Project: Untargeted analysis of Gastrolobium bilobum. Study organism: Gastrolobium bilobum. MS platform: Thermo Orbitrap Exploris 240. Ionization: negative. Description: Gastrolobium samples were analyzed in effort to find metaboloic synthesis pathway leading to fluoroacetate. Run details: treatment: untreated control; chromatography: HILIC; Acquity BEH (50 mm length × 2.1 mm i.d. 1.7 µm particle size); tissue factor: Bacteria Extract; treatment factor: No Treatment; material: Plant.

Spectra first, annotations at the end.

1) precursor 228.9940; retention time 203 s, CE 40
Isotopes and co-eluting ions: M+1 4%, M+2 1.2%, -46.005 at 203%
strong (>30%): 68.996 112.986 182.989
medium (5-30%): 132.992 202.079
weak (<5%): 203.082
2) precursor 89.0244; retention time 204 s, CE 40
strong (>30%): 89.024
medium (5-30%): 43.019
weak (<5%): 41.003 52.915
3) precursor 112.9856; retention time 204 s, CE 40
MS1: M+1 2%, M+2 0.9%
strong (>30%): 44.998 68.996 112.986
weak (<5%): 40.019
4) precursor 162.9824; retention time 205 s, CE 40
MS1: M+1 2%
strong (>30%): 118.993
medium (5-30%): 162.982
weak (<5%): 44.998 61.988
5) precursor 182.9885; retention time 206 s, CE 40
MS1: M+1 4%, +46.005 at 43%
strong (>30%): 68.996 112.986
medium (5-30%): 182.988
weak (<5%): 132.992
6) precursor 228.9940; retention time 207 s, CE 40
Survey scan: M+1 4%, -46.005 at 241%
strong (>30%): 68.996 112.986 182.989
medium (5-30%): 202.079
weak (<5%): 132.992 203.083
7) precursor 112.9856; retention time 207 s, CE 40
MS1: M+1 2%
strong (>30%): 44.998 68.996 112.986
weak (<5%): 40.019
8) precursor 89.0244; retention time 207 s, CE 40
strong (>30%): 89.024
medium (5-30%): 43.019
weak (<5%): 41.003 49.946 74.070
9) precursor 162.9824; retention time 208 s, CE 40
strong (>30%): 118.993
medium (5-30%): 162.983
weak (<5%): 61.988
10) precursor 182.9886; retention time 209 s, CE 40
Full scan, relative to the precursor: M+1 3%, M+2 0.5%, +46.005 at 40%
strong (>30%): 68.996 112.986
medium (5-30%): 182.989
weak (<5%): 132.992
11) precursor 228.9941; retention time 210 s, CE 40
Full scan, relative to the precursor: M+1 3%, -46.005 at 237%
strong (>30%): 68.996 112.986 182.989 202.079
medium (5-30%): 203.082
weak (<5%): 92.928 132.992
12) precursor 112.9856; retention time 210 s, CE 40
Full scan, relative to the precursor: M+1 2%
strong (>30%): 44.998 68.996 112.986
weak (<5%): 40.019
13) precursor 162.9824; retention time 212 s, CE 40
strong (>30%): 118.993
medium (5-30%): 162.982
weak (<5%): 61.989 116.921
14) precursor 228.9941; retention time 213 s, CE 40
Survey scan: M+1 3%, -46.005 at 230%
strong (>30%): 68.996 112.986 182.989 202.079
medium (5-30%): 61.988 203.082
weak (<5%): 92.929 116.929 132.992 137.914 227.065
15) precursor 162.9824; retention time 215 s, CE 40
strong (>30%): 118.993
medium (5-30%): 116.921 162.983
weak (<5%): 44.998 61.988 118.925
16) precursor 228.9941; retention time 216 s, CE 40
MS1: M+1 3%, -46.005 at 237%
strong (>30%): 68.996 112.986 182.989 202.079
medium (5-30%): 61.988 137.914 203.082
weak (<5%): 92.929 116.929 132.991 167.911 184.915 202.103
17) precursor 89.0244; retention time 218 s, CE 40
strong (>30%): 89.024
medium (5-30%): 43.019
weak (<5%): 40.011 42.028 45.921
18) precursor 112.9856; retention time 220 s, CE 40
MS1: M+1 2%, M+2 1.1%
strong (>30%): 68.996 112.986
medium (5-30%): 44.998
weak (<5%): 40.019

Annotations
1 (228.9940): The ion is C4H3F6O4-. Likely class: Organooxygen compounds.
Fragment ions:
- 68.996: CF3-
- 112.986: C2F3O2-
- 132.992: C2HF4O2- (loss of C2H2F2O2)
- 182.989: C3HF6O2- (loss of CH2O2)
2 (89.0244): The ion is C3H5O3-.
Fragment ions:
- 41.003: C2HO- (loss of CH4O2)
- 43.019: C2H3O- (loss of CH2O2)
- 89.024: precursor
3 (112.9856): The ion is C2F3O2-. Likely class: Carboxylic acids and derivatives. May be an in-source fragment.
Fragment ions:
- 68.996: CF3- (loss of CO2)
- 112.986: precursor
4 (162.9824): Best structure, with high confidence: PFPrA, O=C(O)C(F)(F)C(F)(F)F (C3HF5O2, [M-H]-).
Fragment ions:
- 118.993: C2F5- (loss of CO2)
- 162.982: precursor
Chance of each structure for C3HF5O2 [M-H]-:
- PFPrA, O=C(O)C(F)(F)C(F)(F)F, p=0.93
- not listed, p=0.07
5 (182.9885): The ion is C3HF6O2-.
Fragment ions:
- 68.996: CF3-
- 112.986: C2F3O2- (loss of CHF3)
- 182.988: precursor
6 (228.9940): The ion is C4H3F6O4-. Likely class: Organooxygen compounds.
Fragment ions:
- 68.996: CF3-
- 112.986: C2F3O2-
- 132.992: C2HF4O2- (loss of C2H2F2O2)
- 182.989: C3HF6O2- (loss of CH2O2)
7 (112.9856): The ion is C2F3O2-. Likely class: Carboxylic acids and derivatives. May be an in-source fragment.
Fragment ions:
- 68.996: CF3- (loss of CO2)
- 112.986: precursor
8 (89.0244): The ion is C3H5O3-.
Fragment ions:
- 41.003: C2HO- (loss of CH4O2)
- 43.019: C2H3O- (loss of CH2O2)
- 89.024: precursor
9 (162.9824): Best structure, with high confidence: PFPrA, O=C(O)C(F)(F)C(F)(F)F (C3HF5O2, [M-H]-).
Fragment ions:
- 118.993: C2F5- (loss of CO2)
- 162.983: precursor
Chance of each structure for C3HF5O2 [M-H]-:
- PFPrA, O=C(O)C(F)(F)C(F)(F)F, p=0.93
- not listed, p=0.07
10 (182.9886): The ion is C3HF6O2-.
Fragment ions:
- 68.996: CF3-
- 112.986: C2F3O2- (loss of CHF3)
- 182.989: precursor
11 (228.9941): The ion is C4H3F6O4-. Likely class: Organooxygen compounds.
Fragment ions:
- 68.996: CF3-
- 112.986: C2F3O2-
- 132.992: C2HF4O2- (loss of C2H2F2O2)
- 182.989: C3HF6O2- (loss of CH2O2)
12 (112.9856): The ion is C2F3O2-. Likely class: Carboxylic acids and derivatives. May be an in-source fragment.
Fragment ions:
- 68.996: CF3- (loss of CO2)
- 112.986: precursor
13 (162.9824): Best structure, with high confidence: PFPrA, O=C(O)C(F)(F)C(F)(F)F (C3HF5O2, [M-H]-).
Fragment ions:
- 118.993: C2F5- (loss of CO2)
- 162.982: precursor
Chance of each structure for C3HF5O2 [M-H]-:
- PFPrA, O=C(O)C(F)(F)C(F)(F)F, p=0.93
- not listed, p=0.07
14 (228.9941): The ion is C4H3F6O4-. Likely class: Organooxygen compounds.
Fragment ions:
- 68.996: CF3-
- 112.986: C2F3O2-
- 132.992: C2HF4O2- (loss of C2H2F2O2)
- 182.989: C3HF6O2- (loss of CH2O2)
15 (162.9824): Best structure, with high confidence: PFPrA, O=C(O)C(F)(F)C(F)(F)F (C3HF5O2, [M-H]-).
Fragment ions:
- 118.993: C2F5- (loss of CO2)
- 162.983: precursor
Chance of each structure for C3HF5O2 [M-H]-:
- PFPrA, O=C(O)C(F)(F)C(F)(F)F, p=0.93
- not listed, p=0.07
16 (228.9941): The ion is C4H3F6O4-. This ion alone may not settle the call.
Fragment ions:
- 68.996: CF3-
- 112.986: C2F3O2-
- 182.989: C3HF6O2- (loss of CH2O2)
17 (89.0244): The ion is C3H5O3-.
Fragment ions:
- 43.019: C2H3O- (loss of CH2O2)
- 89.024: precursor
18 (112.9856): The ion is C2F3O2-. Likely class: Carboxylic acids and derivatives. May be an in-source fragment.
Fragment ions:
- 68.996: CF3- (loss of CO2)
- 112.986: precursor
